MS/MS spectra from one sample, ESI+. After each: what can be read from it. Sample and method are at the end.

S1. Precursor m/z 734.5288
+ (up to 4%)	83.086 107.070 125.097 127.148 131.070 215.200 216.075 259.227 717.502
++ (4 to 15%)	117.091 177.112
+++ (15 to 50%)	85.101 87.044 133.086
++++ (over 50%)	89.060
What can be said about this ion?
Ion C35H76NO14+, likely [M+NH4]+ of C35H72O14; structure open. (p = 0.93). tR 333 s.
Peaks: 177.112 C8H17O4+; 133.086 C6H13O3+; 117.091 C6H13O2+; 89.060 C4H9O2+; 87.044 C4H7O2+; 85.101 C6H13+
Chance of each structure for C35H72O14 [M+NH4]+: CCCCCCCCCOCCOCCOCCOCCOCCOCCOCCOCCOCCOCCOCCOCCOCCO, p=0.48; not listed, p=0.52

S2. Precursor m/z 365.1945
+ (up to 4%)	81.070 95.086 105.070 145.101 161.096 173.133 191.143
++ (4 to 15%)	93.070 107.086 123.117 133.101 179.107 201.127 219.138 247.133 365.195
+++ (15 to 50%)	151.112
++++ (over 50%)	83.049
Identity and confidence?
Level 4: C20H28O6 | [M+H]+. tR 307 s.
Peaks: 365.195 precursor; 247.133 C15H19O3+; 219.138 C14H19O2+; 201.127 C14H17O+; 179.107 C11H15O2+; 151.112 C10H15O+; 133.101 C10H13+; 123.117 C9H15+; 107.086 C8H11+; 93.070 C7H9+; 83.049 C5H7O+

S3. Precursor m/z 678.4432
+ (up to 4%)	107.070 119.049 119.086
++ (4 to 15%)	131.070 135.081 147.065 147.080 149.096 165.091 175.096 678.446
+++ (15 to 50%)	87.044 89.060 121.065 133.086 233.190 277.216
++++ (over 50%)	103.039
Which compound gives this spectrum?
Ion C34H64NO12+, likely [M+NH4]+ of C34H60O12; structure open. (p = 0.99). tR 360 s.
Peaks: 678.446 precursor; 277.216 C18H29O2+; 233.190 C16H25O+; 175.096 C8H15O4+; 165.091 C10H13O2+; 149.096 C10H13O+; 147.080 C10H11O+; 147.065 C6H11O4+; 135.081 C9H11O+; 133.086 C6H13O3+; 131.070 C6H11O3+; 121.065 C8H9O+; 103.039 C4H7O3+; 89.060 C4H9O2+; 87.044 C4H7O2+
Chance of each structure for C34H60O12 [M+NH4]+: CC(C)(C)CC(C)(C)c1ccc(OCCOCCOCCOCCOCCOCCOCCOCCOCCOCC(=O)O)cc1 (in silico), p=0.13; CCCCCCCCc1ccc(OCCOCCOCCOCCOCCOCCOCCOCCOCCOCC(=O)O)cc1, p=0.09; not listed, p=0.78

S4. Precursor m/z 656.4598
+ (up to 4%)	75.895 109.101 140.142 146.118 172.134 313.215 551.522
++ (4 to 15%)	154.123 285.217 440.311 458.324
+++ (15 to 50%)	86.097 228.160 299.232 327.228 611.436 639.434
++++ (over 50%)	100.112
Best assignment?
Ion C33H62N5O8+, likely [M+NH4]+ of C33H58N4O8; structure open. Class: Peptidomimetics. (p = 0.99). tR 417 s.
Peaks: 639.434 C33H59N4O8+ (loss of NH3); 611.436 C32H59N4O7+ (loss of CH3NO); 458.324 C23H44N3O6+; 440.311 C23H42N3O5+; 327.228 C17H31N2O4+; 299.232 C16H31N2O3+; 285.217 C15H29N2O3+; 228.160 C12H22NO3+; 154.123 C9H16NO+; 100.112 C6H14N+; 86.097 C5H12N+
Chance of each structure for C33H58N4O8 [M+NH4]+: CC(C)CC1NC(=O)C(C(C)C)NC(=O)CC(C)COC(=O)C(CC(C)C)N(C)C(=O)C(C(C)C)NC(=O)C(C(C)C)OC1=O, p=0.16; Sporidesmolide-I, CC(C)CC1N=C(O)C(C(C)C)N=C(O)C(C(C)C)OC(=O)C(CC(C)C)N(C)C(=O)C(C(C)C)N=C(O)C(C(C)C)OC1=O, p=0.07; not listed, p=0.77

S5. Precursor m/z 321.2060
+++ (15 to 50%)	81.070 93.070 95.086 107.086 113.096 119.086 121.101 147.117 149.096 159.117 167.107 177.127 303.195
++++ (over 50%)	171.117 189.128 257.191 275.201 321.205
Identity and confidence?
Ion C19H29O4+, likely [M+H]+ of C19H28O4; structure open. (p = 0.85). tR 288 s.
Peaks: 321.205 precursor; 303.195 C19H27O3+ (loss of H2O); 275.201 C18H27O2+ (loss of CH2O2); 257.191 C18H25O+ (loss of CH2O2 + H2O); 189.128 C13H17O+; 177.127 C12H17O+; 171.117 C13H15+; 167.107 C10H15O2+; 159.117 C12H15+; 149.096 C10H13O+; 147.117 C11H15+; 121.101 C9H13+; 119.086 C9H11+; 113.096 C7H13O+; 107.086 C8H11+; 95.086 C7H11+; 93.070 C7H9+; 81.070 C6H9+

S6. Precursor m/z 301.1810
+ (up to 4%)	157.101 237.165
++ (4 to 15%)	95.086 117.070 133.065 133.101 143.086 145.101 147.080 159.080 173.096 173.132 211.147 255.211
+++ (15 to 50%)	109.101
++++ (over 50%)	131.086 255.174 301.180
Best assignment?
Ion C19H25O3+, likely [M+H]+ of C19H24O3; structure open. (p = 0.97). tR 305 s.
Peaks: 301.180 precursor; 255.174 C18H23O+ (loss of CH2O2); 237.165 C18H21+ (loss of CH2O2 + H2O); 173.132 C13H17+; 173.096 C12H13O+; 159.080 C11H11O+; 157.101 C12H13+; 147.080 C10H11O+; 145.101 C11H13+; 143.086 C11H11+; 133.101 C10H13+; 133.065 C9H9O+; 131.086 C10H11+; 117.070 C9H9+; 109.101 C8H13+; 95.086 C7H11+
Chance of each structure for C19H24O3 [M+H]+: Angustanoic acid G, CC(=O)c1ccc2c(c1)CCC1C(C)(C(=O)O)CCCC21C, p=0.49; not listed, p=0.51

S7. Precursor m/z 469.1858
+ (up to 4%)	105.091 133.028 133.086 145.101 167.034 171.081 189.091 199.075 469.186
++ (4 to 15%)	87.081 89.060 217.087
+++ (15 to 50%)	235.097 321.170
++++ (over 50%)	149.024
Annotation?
Best ion formula, uncertain: C26H29O8+. (p = 0.66). tR 377 s.
Peaks: 469.186 precursor; 321.170 C18H25O5+; 235.097 C13H15O4+; 217.087 C13H13O3+; 149.024 C8H5O3+; 89.060 C4H9O2+; 87.081 C5H11O+

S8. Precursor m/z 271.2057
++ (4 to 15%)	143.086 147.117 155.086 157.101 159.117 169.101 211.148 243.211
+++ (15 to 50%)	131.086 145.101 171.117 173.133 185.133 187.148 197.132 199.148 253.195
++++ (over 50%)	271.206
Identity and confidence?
Composition C19H27O+; not identified further. (p = 1.00). tR 315 s.
Peaks: 271.206 precursor; 253.195 C19H25+ (loss of H2O); 243.211 C18H27+ (loss of CO); 211.148 C16H19+ (loss of C3H8O); 199.148 C15H19+ (loss of C4H8O); 197.132 C15H17+ (loss of C4H10O); 187.148 C14H19+ (loss of C5H8O); 185.133 C14H17+ (loss of C5H10O); 173.133 C13H17+ (loss of C6H10O); 171.117 C13H15+; 169.101 C13H13+; 159.117 C12H15+; 157.101 C12H13+; 155.086 C12H11+; 147.117 C11H15+; 145.101 C11H13+; 143.086 C11H11+; 131.086 C10H11+

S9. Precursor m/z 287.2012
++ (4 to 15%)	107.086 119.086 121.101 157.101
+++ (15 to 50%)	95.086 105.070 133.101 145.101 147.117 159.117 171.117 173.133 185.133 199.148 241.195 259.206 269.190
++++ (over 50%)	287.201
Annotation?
Composition C19H27O2+; not identified further. (p = 1.00). tR 277 s.
Peaks: 287.201 precursor; 269.190 C19H25O+ (loss of H2O); 259.206 C18H27O+ (loss of CO); 241.195 C18H25+ (loss of CH2O2); 199.148 C15H19+ (loss of C4H8O2); 185.133 C14H17+; 173.133 C13H17+; 171.117 C13H15+; 159.117 C12H15+; 157.101 C12H13+; 147.117 C11H15+; 145.101 C11H13+; 133.101 C10H13+; 121.101 C9H13+; 119.086 C9H11+; 107.086 C8H11+; 105.070 C8H9+; 95.086 C7H11+

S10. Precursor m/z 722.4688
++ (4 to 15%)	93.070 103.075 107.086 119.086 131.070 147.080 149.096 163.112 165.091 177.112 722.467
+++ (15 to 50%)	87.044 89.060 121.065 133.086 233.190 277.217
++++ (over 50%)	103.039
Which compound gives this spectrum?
Ion C36H68NO13+, likely [M+NH4]+ of C36H64O13; structure open. (p = 0.96). tR 360 s.
Peaks: 722.467 precursor; 277.217 C18H29O2+; 233.190 C16H25O+; 177.112 C8H17O4+; 165.091 C10H13O2+; 163.112 C11H15O+; 149.096 C10H13O+; 147.080 C10H11O+; 133.086 C6H13O3+; 131.070 C6H11O3+; 121.065 C8H9O+; 119.086 C9H11+; 107.086 C8H11+; 103.075 C5H11O2+; 103.039 C4H7O3+; 93.070 C7H9+; 89.060 C4H9O2+; 87.044 C4H7O2+
Chance of each structure for C36H64O13 [M+NH4]+: CC(C)(C)CC(C)(C)c1ccc(OCCOCCOCCOCCOCCOCCOCCOCCOCCOCCOCC(=O)O)cc1, p=0.49; CCCCCCCCc1ccc(OCCOCCOCCOCCOCCOCCOCCOCCOCCOCCOCC(=O)O)cc1, p=0.27; not listed, p=0.24

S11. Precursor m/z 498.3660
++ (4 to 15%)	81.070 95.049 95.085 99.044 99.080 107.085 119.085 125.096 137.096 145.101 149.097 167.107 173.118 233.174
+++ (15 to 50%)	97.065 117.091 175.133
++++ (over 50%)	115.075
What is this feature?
Ion C24H52NO9+, likely [M+NH4]+ of C24H48O9; structure open. (p = 0.92). tR 269 s.
Peaks: 233.174 C12H25O4+; 175.133 C9H19O3+; 173.118 C9H17O3+; 167.107 C10H15O2+; 149.097 C10H13O+; 145.101 C11H13+; 137.096 C9H13O+; 125.096 C8H13O+; 119.085 C9H11+; 117.091 C6H13O2+; 115.075 C6H11O2+; 107.085 C8H11+; 99.080 C6H11O+; 99.044 C5H7O2+; 97.065 C6H9O+; 95.085 C7H11+; 95.049 C6H7O+; 81.070 C6H9+

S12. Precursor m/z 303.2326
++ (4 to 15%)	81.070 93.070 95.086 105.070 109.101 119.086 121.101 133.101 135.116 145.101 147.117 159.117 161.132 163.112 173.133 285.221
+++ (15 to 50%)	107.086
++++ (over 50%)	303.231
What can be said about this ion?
Composition C20H31O2+; not identified further. (p = 1.00). tR 339 s.
Peaks: 303.231 precursor; 285.221 C20H29O+ (loss of H2O); 173.133 C13H17+; 163.112 C11H15O+; 161.132 C12H17+; 159.117 C12H15+; 147.117 C11H15+; 145.101 C11H13+; 135.116 C10H15+; 133.101 C10H13+; 121.101 C9H13+; 119.086 C9H11+; 109.101 C8H13+; 107.086 C8H11+; 105.070 C8H9+; 95.086 C7H11+; 93.070 C7H9+; 81.070 C6H9+

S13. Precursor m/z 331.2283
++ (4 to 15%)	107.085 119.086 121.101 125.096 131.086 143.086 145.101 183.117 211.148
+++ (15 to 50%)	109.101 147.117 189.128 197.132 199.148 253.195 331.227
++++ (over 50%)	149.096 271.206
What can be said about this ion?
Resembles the [M+H-H2O]+ spectrum of 7-hydroxy-1,4a-dimethyl-9-oxo-7-propan-2-yl-2,3,4,4b,5,6,10,10a-octahydrophenanthrene-1-carboxylic acid (CC(C)C1(O)C=C2C(=O)CC3C(C)(C(=O)O)CCCC3(C)C2CC1, m/z 317.2111); the precursor differs by +CH2. That gives C21H31O3+. Treat the relationship as a lead only. tR 346 s.
Peaks: 331.227 precursor; 271.206 C19H27O+ (loss of C2H4O2); 253.195 C19H25+ (loss of C2H6O3); 211.148 C16H19+; 199.148 C15H19+; 197.132 C15H17+; 189.128 C13H17O+; 183.117 C14H15+; 149.096 C10H13O+; 147.117 C11H15+; 145.101 C11H13+; 143.086 C11H11+; 131.086 C10H11+; 121.101 C9H13+; 119.086 C9H11+; 109.101 C8H13+; 107.085 C8H11+

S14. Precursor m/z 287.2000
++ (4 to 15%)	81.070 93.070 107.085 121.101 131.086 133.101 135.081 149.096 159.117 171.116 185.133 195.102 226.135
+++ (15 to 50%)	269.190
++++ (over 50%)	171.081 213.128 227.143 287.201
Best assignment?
Ion C19H27O2+, likely [M+H]+ of C19H26O2; structure open. (p = 0.88). tR 322 s.
Peaks: 287.201 precursor; 269.190 C19H25O+ (loss of H2O); 227.143 C16H19O+ (loss of C3H8O); 213.128 C15H17O+ (loss of C4H10O); 185.133 C14H17+; 171.116 C13H15+; 171.081 C12H11O+; 159.117 C12H15+; 149.096 C10H13O+; 135.081 C9H11O+; 133.101 C10H13+; 131.086 C10H11+; 121.101 C9H13+; 107.085 C8H11+; 93.070 C7H9+; 81.070 C6H9+
Chance of each structure for C19H26O2 [M+H]+: 19-Nor-4-hydroxyabieta-8,11,13-trien-7-one, CC(C)c1ccc2c(c1)C(=O)CC1C(C)(O)CCCC21C, p=0.16; not listed, p=0.84

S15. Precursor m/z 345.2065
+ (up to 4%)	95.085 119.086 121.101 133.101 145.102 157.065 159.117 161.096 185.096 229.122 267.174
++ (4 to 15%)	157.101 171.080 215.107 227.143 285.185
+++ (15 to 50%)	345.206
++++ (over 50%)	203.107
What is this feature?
Composition C21H29O4+; not identified further. (p = 1.00). tR 303 s.
Peaks: 345.206 precursor; 285.185 C19H25O2+ (loss of C2H4O2); 227.143 C16H19O+; 215.107 C14H15O2+; 203.107 C13H15O2+; 171.080 C12H11O+; 157.101 C12H13+

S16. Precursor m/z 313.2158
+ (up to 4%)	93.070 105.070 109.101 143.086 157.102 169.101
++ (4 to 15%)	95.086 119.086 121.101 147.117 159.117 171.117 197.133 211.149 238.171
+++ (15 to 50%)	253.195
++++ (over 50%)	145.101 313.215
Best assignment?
Composition C21H29O2+; not identified further. (p = 0.99). tR 350 s.
Peaks: 313.215 precursor; 253.195 C19H25+ (loss of C2H4O2); 211.149 C16H19+; 197.133 C15H17+; 171.117 C13H15+; 159.117 C12H15+; 147.117 C11H15+; 145.101 C11H13+; 121.101 C9H13+; 119.086 C9H11+; 95.086 C7H11+

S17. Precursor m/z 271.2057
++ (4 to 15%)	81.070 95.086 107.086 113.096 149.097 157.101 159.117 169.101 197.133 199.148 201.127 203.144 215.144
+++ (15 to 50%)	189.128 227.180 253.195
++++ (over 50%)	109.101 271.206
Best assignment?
Composition C19H27O+; not identified further. (p = 1.00). tR 344 s.
Peaks: 271.206 precursor; 253.195 C19H25+ (loss of H2O); 227.180 C17H23+ (loss of C2H4O); 215.144 C15H19O+ (loss of C4H8); 203.144 C14H19O+ (loss of C5H8); 201.127 C14H17O+ (loss of C5H10); 199.148 C15H19+ (loss of C4H8O); 197.133 C15H17+ (loss of C4H10O); 189.128 C13H17O+ (loss of C6H10); 169.101 C13H13+; 159.117 C12H15+; 157.101 C12H13+; 149.097 C10H13O+; 113.096 C7H13O+; 109.101 C8H13+; 107.086 C8H11+; 95.086 C7H11+; 81.070 C6H9+

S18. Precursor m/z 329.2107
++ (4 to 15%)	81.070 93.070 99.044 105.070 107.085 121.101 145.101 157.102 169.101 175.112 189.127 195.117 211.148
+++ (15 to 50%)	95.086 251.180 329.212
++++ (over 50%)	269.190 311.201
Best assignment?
Ion C21H29O3+, likely [M+H]+ of C21H28O3; structure open. (p = 0.73). tR 289 s.
Peaks: 329.212 precursor; 311.201 C21H27O2+ (loss of H2O); 269.190 C19H25O+ (loss of C2H4O2); 251.180 C19H23+ (loss of C2H6O3); 211.148 C16H19+; 195.117 C15H15+; 189.127 C13H17O+; 175.112 C12H15O+; 169.101 C13H13+; 157.102 C12H13+; 145.101 C11H13+; 121.101 C9H13+; 107.085 C8H11+; 105.070 C8H9+; 99.044 C5H7O2+; 95.086 C7H11+; 93.070 C7H9+; 81.070 C6H9+

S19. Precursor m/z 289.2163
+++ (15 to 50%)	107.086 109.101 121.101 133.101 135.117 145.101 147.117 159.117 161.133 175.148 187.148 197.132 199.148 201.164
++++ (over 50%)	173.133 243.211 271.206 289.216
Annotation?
Composition C19H29O2+; not identified further. Class: Prenol lipids. (p = 1.00). tR 316 s.
Peaks: 289.216 precursor; 271.206 C19H27O+ (loss of H2O); 243.211 C18H27+ (loss of CH2O2); 201.164 C15H21+ (loss of C4H8O2); 199.148 C15H19+ (loss of C4H10O2); 187.148 C14H19+; 175.148 C13H19+; 173.133 C13H17+; 161.133 C12H17+; 159.117 C12H15+; 147.117 C11H15+; 145.101 C11H13+; 135.117 C10H15+; 133.101 C10H13+; 121.101 C9H13+; 109.101 C8H13+; 107.086 C8H11+

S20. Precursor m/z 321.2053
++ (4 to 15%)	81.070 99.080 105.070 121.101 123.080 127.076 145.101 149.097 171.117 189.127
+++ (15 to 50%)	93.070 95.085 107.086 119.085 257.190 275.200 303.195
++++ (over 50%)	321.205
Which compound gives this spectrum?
Ion C19H29O4+, likely [M+H]+ of C19H28O4; structure open. (p = 0.84). tR 266 s.
Peaks: 321.205 precursor; 303.195 C19H27O3+ (loss of H2O); 275.200 C18H27O2+ (loss of CH2O2); 257.190 C18H25O+ (loss of CH2O2 + H2O); 189.127 C13H17O+; 171.117 C13H15+; 149.097 C10H13O+; 145.101 C11H13+; 127.076 C7H11O2+; 123.080 C8H11O+; 121.101 C9H13+; 119.085 C9H11+; 107.086 C8H11+; 105.070 C8H9+; 99.080 C6H11O+; 95.085 C7H11+; 93.070 C7H9+; 81.070 C6H9+

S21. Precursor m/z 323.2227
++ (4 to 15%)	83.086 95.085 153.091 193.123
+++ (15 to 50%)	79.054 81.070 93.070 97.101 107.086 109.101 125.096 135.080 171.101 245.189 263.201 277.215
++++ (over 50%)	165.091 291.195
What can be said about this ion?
Ion C19H31O4+, likely [M+H]+ of C19H30O4; structure open. (p = 0.94). tR 401 s.
Peaks: 291.195 C18H27O3+ (loss of CH4O); 277.215 C18H29O2+ (loss of CH2O2); 263.201 C17H27O2+ (loss of C2H4O2); 193.123 C12H17O2+; 171.101 C9H15O3+; 165.091 C10H13O2+; 153.091 C9H13O2+; 135.080 C9H11O+; 125.096 C8H13O+; 109.101 C8H13+; 107.086 C8H11+; 97.101 C7H13+; 95.085 C7H11+; 93.070 C7H9+; 83.086 C6H11+; 81.070 C6H9+; 79.054 C6H7+

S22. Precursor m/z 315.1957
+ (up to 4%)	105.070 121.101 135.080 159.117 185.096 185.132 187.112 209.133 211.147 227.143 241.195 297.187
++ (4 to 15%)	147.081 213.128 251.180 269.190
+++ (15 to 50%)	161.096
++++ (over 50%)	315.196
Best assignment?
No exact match. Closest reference: 7-hydroxy-1,4a-dimethyl-9-oxo-7-propan-2-yl-2,3,4,4b,5,6,10,10a-octahydrophenanthrene-1-carboxylic acid, CC(C)C1(O)C=C2C(=O)CC3C(C)(C(=O)O)CCCC3(C)C2CC1 ([M+H-H2O]+ 317.2111), shifted by -2.0157 (-H2). That gives C20H27O3+. The formula is firmer than the structure. tR 283 s.
Peaks: 315.196 precursor; 269.190 C19H25O+ (loss of CH2O2); 251.180 C19H23+ (loss of CH2O2 + H2O); 241.195 C18H25+ (loss of C2H2O3); 227.143 C16H19O+ (loss of C4H8O2); 213.128 C15H17O+; 211.147 C16H19+; 209.133 C16H17+; 187.112 C13H15O+; 185.132 C14H17+; 161.096 C11H13O+; 159.117 C12H15+; 147.081 C10H11O+; 121.101 C9H13+; 105.070 C8H9+

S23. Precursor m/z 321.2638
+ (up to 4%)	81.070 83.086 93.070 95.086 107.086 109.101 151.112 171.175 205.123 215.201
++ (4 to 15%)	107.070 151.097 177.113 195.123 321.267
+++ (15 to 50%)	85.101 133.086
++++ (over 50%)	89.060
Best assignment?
Ion C17H37O5+, likely [M+H]+ of C17H36O5; structure open. Class: Organooxygen compounds. (p = 1.00). tR 332 s.
Peaks: 321.267 precursor; 195.123 C8H19O5+; 151.097 C6H15O4+; 107.070 C4H11O3+; 85.101 C6H13+
Chance of each structure for C17H36O5 [M+H]+: 2-[2-[2-(2-nonoxyethoxy)ethoxy]ethoxy]ethanol, CCCCCCCCCOCCOCCOCCOCCO, p=0.49; 2-[2-[2-[2-(7-methyloctoxy)ethoxy]ethoxy]ethoxy]ethanol, CC(C)CCCCCCOCCOCCOCCOCCO, p=0.04; 2-[2-[2-[2-(2-methyloctoxy)ethoxy]ethoxy]ethoxy]ethanol, CCCCCCC(C)COCCOCCOCCOCCO, p=0.04; 2-[2-[2-[2-(3-methyloctoxy)ethoxy]ethoxy]ethoxy]ethanol, CCCCCC(C)CCOCCOCCOCCOCCO, p=0.04; 2-[2-[2-[2-(6-methyloctoxy)ethoxy]ethoxy]ethoxy]ethanol, CCC(C)CCCCCOCCOCCOCCOCCO, p=0.03; not listed, p=0.36

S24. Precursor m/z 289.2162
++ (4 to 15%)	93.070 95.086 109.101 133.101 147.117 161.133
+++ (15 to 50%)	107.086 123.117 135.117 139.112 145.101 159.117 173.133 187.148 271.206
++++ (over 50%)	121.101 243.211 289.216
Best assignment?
Composition C19H29O2+; not identified further. (p = 1.00). tR 296 s.
Peaks: 289.216 precursor; 271.206 C19H27O+ (loss of H2O); 243.211 C18H27+ (loss of CH2O2); 187.148 C14H19+; 173.133 C13H17+; 161.133 C12H17+; 159.117 C12H15+; 147.117 C11H15+; 145.101 C11H13+; 139.112 C9H15O+; 135.117 C10H15+; 133.101 C10H13+; 123.117 C9H15+; 121.101 C9H13+; 109.101 C8H13+; 107.086 C8H11+; 95.086 C7H11+; 93.070 C7H9+

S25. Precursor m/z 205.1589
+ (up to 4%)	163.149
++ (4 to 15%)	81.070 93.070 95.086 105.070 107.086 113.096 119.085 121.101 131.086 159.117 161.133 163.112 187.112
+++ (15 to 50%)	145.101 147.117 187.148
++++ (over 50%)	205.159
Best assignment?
Composition C14H21O+; not identified further. (p = 1.00). tR 262 s.
Peaks: 205.159 precursor; 187.148 C14H19+ (loss of H2O); 163.149 C12H19+ (loss of C2H2O); 163.112 C11H15O+ (loss of C3H6); 161.133 C12H17+ (loss of C2H4O); 159.117 C12H15+ (loss of C2H6O); 147.117 C11H15+ (loss of C3H6O); 145.101 C11H13+ (loss of C3H8O); 131.086 C10H11+ (loss of C4H10O); 121.101 C9H13+ (loss of C5H8O); 119.085 C9H11+ (loss of C5H10O); 113.096 C7H13O+ (loss of C7H8); 107.086 C8H11+ (loss of C6H10O); 105.070 C8H9+; 95.086 C7H11+; 93.070 C7H9+; 81.070 C6H9+

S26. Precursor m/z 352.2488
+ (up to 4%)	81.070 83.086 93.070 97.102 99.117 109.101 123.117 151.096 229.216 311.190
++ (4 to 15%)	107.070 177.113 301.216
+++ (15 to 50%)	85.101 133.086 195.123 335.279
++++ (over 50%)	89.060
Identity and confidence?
Ion C20H34NO4+, likely [M+NH4]+ of C20H30O4; structure open. (p = 0.96). tR 353 s.
Peaks: 107.070 C4H11O3+; 85.101 C6H13+

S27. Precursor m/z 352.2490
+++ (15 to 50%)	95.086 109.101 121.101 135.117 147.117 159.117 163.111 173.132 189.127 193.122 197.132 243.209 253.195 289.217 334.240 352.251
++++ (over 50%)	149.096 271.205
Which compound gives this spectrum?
Composition C20H34NO4+; not identified further. (p = 1.00). tR 315 s.
Peaks: 352.251 precursor; 289.217 C19H29O2+ (loss of CH5NO2); 271.205 C19H27O+ (loss of CH7NO3); 253.195 C19H25+ (loss of CH9NO4); 193.122 C12H17O2+; 189.127 C13H17O+; 173.132 C13H17+; 163.111 C11H15O+; 159.117 C12H15+; 149.096 C10H13O+; 147.117 C11H15+; 135.117 C10H15+; 121.101 C9H13+; 109.101 C8H13+; 95.086 C7H11+

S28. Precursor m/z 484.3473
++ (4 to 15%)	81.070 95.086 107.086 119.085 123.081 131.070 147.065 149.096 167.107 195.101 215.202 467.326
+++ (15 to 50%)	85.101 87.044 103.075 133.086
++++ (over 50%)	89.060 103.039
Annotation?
Ion C23H50NO9+, likely [M+NH4]+ of C23H46O9; structure open. (p = 0.92). tR 335 s.
Peaks: 195.101 C11H15O3+; 167.107 C10H15O2+; 149.096 C10H13O+; 147.065 C6H11O4+; 133.086 C6H13O3+; 131.070 C6H11O3+; 123.081 C8H11O+; 119.085 C9H11+; 107.086 C8H11+; 103.075 C5H11O2+; 103.039 C4H7O3+; 95.086 C7H11+; 89.060 C4H9O2+; 87.044 C4H7O2+; 85.101 C6H13+; 81.070 C6H9+
Chance of each structure for C23H46O9 [M+NH4]+: CCCCCCCCCOCCOCCOCCOCCOCCOCCOCC(=O)O (in silico), p=0.18; not listed, p=0.82

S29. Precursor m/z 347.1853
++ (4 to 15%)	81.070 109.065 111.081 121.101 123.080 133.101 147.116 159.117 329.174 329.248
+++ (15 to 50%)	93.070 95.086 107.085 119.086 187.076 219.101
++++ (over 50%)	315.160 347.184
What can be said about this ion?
Composition C20H27O5+; not identified further. (p = 0.99). tR 274 s.
Peaks: 347.184 precursor; 329.174 C20H25O4+ (loss of H2O); 315.160 C19H23O4+ (loss of CH4O); 219.101 C13H15O3+; 187.076 C12H11O2+; 159.117 C12H15+; 147.116 C11H15+; 133.101 C10H13+; 123.080 C8H11O+; 121.101 C9H13+; 119.086 C9H11+; 111.081 C7H11O+; 109.065 C7H9O+; 107.085 C8H11+; 95.086 C7H11+; 93.070 C7H9+; 81.070 C6H9+

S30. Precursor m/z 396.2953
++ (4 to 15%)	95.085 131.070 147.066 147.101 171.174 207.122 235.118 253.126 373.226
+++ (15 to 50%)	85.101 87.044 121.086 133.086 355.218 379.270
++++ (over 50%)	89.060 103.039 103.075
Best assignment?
Ion C19H42NO7+, likely [M+NH4]+ of C19H38O7; structure open. (p = 0.98). tR 334 s.
Peaks: 379.270 C19H39O7+ (loss of NH3); 207.122 C9H19O5+; 171.174 C11H23O+; 147.101 C7H15O3+; 133.086 C6H13O3+; 131.070 C6H11O3+; 121.086 C5H13O3+; 103.075 C5H11O2+; 103.039 C4H7O3+; 95.085 C7H11+; 89.060 C4H9O2+; 87.044 C4H7O2+; 85.101 C6H13+
Chance of each structure for C19H38O7 [M+NH4]+: 2-[2-[2-[2-(2-nonoxyethoxy)ethoxy]ethoxy]ethoxy]acetic acid, CCCCCCCCCOCCOCCOCCOCCOCC(=O)O (in silico), p=0.18; not listed, p=0.82

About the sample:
Study organism: Homo sapiens
Instrument: Q Exactive
Extract: ethanol
Material: surface swab
Setting: house
Dataset: Homechem LCMS data
Accession: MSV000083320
